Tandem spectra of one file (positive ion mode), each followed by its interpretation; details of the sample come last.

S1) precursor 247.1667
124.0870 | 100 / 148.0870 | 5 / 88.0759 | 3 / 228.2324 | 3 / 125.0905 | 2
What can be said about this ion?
The ion is C12H19N6+. Estimated probability 0.97. RT = 225 s.
Peaks: 148.0870 C8H10N3+; 124.0870 C6H10N3+

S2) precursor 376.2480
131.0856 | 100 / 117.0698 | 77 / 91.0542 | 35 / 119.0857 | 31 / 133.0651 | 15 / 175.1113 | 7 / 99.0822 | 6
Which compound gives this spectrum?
Best ion formula, uncertain: C22H34NO4+. This ion alone may not settle the call. Estimated probability 0.68. RT = 256 s.
Peaks: 175.1113 C12H15O+; 133.0651 C9H9O+; 131.0856 C10H11+; 119.0857 C9H11+; 117.0698 C9H9+; 91.0542 C7H7+

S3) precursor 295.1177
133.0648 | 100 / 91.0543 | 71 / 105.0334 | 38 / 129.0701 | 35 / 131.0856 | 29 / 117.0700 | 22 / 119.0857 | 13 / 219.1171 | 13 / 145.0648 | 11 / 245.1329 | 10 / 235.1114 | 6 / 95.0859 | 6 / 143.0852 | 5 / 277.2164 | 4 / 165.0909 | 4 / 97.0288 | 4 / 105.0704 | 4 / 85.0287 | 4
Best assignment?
The ion is C15H19O6+. Estimated probability 1.00. RT = 292 s.
Peaks: 165.0909 C10H13O2+; 145.0648 C10H9O+; 143.0852 C11H11+; 133.0648 C9H9O+; 131.0856 C10H11+; 129.0701 C10H9+; 119.0857 C9H11+; 117.0700 C9H9+; 105.0704 C8H9+; 105.0334 C7H5O+; 97.0288 C5H5O2+; 95.0859 C7H11+; 91.0543 C7H7+

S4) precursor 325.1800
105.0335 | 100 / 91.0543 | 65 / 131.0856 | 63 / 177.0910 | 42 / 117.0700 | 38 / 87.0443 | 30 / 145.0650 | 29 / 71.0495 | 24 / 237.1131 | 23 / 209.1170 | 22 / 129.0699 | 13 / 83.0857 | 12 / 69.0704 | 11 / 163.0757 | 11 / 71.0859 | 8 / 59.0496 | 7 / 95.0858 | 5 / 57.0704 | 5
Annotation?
The ion is C21H25O3+. Estimated probability 0.99. RT = 308 s.
Peaks: 209.1170 C12H17O3+; 177.0910 C11H13O2+; 163.0757 C10H11O2+; 145.0650 C10H9O+; 131.0856 C10H11+; 129.0699 C10H9+; 117.0700 C9H9+; 105.0335 C7H5O+; 95.0858 C7H11+; 91.0543 C7H7+; 87.0443 C4H7O2+; 83.0857 C6H11+; 71.0859 C5H11+; 71.0495 C4H7O+; 69.0704 C5H9+; 59.0496 C3H7O+; 57.0704 C4H9+

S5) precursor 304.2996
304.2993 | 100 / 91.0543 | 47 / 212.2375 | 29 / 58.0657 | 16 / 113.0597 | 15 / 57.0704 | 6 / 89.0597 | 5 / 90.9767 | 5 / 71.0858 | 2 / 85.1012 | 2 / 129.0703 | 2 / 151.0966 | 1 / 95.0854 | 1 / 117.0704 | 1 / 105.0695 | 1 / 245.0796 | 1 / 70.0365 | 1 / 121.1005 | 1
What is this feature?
The ion is C21H38N+. Estimated probability 1.00. RT = 314 s.
Peaks: 304.2993 precursor; 212.2375 C14H30N+; 91.0543 C7H7+; 85.1012 C6H13+; 71.0858 C5H11+; 58.0657 C3H8N+; 57.0704 C4H9+

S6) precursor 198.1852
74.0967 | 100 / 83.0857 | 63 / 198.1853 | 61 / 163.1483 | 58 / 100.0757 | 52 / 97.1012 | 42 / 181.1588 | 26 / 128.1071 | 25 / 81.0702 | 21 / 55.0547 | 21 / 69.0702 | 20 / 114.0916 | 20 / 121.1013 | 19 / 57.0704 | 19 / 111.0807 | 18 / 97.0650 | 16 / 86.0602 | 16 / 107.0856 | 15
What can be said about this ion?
The ion is C12H24NO+. Estimated probability 1.00. RT = 345 s.
Peaks: 198.1853 precursor; 181.1588 C12H21O+; 163.1483 C12H19+; 128.1071 C7H14NO+; 121.1013 C9H13+; 114.0916 C6H12NO+; 111.0807 C7H11O+; 107.0856 C8H11+; 100.0757 C5H10NO+; 97.1012 C7H13+; 97.0650 C6H9O+; 86.0602 C4H8NO+; 83.0857 C6H11+; 81.0702 C6H9+; 74.0967 C4H12N+; 69.0702 C5H9+; 57.0704 C4H9+; 55.0547 C4H7+

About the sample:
Source: Homo sapiens
Mass spectrometer: Q Exactive
Study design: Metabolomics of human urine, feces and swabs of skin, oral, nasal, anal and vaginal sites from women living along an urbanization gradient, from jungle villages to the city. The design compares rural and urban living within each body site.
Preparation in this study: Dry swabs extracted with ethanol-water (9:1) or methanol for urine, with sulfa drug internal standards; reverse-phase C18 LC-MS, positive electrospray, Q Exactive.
Sample: method: C18 positive ESI, Q Exactive; material: standard mix of compounds; run type: standard
Dataset: Amerindians UrbanizationGradient
Tags: feces, urine, skin, urban
